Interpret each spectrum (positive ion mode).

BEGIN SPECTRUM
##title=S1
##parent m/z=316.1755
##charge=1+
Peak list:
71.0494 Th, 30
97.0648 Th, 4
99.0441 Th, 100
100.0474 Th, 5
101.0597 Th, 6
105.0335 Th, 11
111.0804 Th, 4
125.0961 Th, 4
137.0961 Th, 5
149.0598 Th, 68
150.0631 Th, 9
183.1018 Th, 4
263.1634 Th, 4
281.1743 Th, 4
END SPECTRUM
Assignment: Ion C15H26NO6+, likely [M+NH4]+ of C15H22O6; structure open. RT = 2.7 min.
Assigned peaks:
- 149.0598 C9H9O2+ loss of C6H17NO4
- 137.0961 C9H13O+ loss of C6H13NO5
- 125.0961 C8H13O+ loss of C7H13NO5
- 111.0804 C7H11O+
- 105.0335 C7H5O+
- 101.0597 C5H9O2+
- 99.0441 C5H7O2+
- 71.0494 C4H7O+
Chance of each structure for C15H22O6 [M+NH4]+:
- 2-[2-[2-(2-hydroxyethoxy)ethoxy]ethoxy]ethyl benzoate, O=C(OCCOCCOCCOCCO)c1ccccc1 (35%)
- not listed (65%)

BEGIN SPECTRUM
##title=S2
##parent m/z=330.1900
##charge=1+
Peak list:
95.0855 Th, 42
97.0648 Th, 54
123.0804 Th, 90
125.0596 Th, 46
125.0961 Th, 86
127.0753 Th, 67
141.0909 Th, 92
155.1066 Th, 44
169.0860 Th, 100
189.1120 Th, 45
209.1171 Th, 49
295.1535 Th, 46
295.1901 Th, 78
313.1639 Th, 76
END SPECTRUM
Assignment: Ion C16H28NO6+, likely [M+NH4]+ of C16H24O6; structure open. RT = 2.7 min.
Assigned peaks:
- 313.1639 C16H25O6+ loss of NH3
- 295.1535 C16H23O5+ loss of H2O + NH3
- 209.1171 C12H17O3+ loss of C4H11NO3
- 189.1120 C9H17O4+ loss of C7H11NO2
- 169.0860 C9H13O3+ loss of C7H15NO3
- 155.1066 C9H15O2+ loss of C7H13NO4
- 141.0909 C8H13O2+ loss of C8H15NO4
- 127.0753 C7H11O2+
- 125.0961 C8H13O+
- 125.0596 C7H9O2+
- 123.0804 C8H11O+
- 97.0648 C6H9O+
- 95.0855 C7H11+

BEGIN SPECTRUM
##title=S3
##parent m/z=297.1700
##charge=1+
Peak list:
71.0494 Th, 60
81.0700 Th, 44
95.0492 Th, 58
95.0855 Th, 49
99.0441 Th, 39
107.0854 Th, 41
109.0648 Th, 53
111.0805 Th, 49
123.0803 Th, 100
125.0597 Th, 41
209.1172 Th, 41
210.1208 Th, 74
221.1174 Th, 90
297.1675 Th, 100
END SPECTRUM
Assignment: Composition C16H25O5+; not identified further. Another ion of the same compound would help confirm this. RT = 2.7 min.
Assigned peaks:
- 297.1675 C16H25O5+ (precursor)
- 221.1174 C13H17O3+ loss of C3H8O2
- 209.1172 C12H17O3+ loss of C4H8O2
- 125.0597 C7H9O2+ loss of C9H16O3
- 123.0803 C8H11O+ loss of C8H14O4
- 111.0805 C7H11O+ loss of C9H14O4
- 109.0648 C7H9O+ loss of C9H16O4
- 107.0854 C8H11+ loss of C8H14O5
- 99.0441 C5H7O2+ loss of C11H18O3
- 95.0855 C7H11+
- 95.0492 C6H7O+
- 81.0700 C6H9+
- 71.0494 C4H7O+

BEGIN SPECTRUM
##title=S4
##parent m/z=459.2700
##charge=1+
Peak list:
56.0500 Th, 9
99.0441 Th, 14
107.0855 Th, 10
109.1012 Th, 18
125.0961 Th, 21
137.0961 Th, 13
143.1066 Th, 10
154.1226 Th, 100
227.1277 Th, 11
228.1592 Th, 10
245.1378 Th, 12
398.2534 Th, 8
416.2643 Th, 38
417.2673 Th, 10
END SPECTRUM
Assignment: Ion C22H39N2O8+, likely [M+H]+ of C22H38N2O8; structure open. RT = 2.7 min.
Assigned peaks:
- 416.2643 C21H38NO7+ loss of HNCO
- 398.2534 C21H36NO6+ loss of CH3NO2
- 245.1378 C12H21O5+
- 228.1592 C12H22NO3+
- 227.1277 C12H19O4+
- 154.1226 C9H16NO+
- 143.1066 C8H15O2+
- 137.0961 C9H13O+
- 125.0961 C8H13O+
- 109.1012 C8H13+
- 107.0855 C8H11+
- 99.0441 C5H7O2+
- 56.0500 C3H6N+

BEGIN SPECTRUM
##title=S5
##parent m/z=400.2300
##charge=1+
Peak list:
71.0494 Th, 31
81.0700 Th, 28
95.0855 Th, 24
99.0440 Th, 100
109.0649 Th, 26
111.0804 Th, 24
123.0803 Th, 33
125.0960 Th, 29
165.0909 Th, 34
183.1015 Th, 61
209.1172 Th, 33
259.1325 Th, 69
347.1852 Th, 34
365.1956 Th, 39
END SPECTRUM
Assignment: Ion C20H34NO7+, likely [M+NH4]+ of C20H30O7; structure open. RT = 2.8 min.
Assigned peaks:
- 365.1956 C20H29O6+ loss of H2O + NH3
- 347.1852 C20H27O5+ loss of 2 H2O + NH3
- 209.1172 C12H17O3+ loss of C8H17NO4
- 183.1015 C10H15O3+
- 165.0909 C10H13O2+
- 125.0960 C8H13O+
- 123.0803 C8H11O+
- 111.0804 C7H11O+
- 109.0649 C7H9O+
- 99.0440 C5H7O2+
- 95.0855 C7H11+
- 81.0700 C6H9+
- 71.0494 C4H7O+

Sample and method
Sample origin: Homo sapiens
Mass spectrometer: Q Exactive
Time: day 3
Method: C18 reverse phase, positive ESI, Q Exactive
Material: oral cavity swab
Extract: ethanol-water (9:1)
Accession: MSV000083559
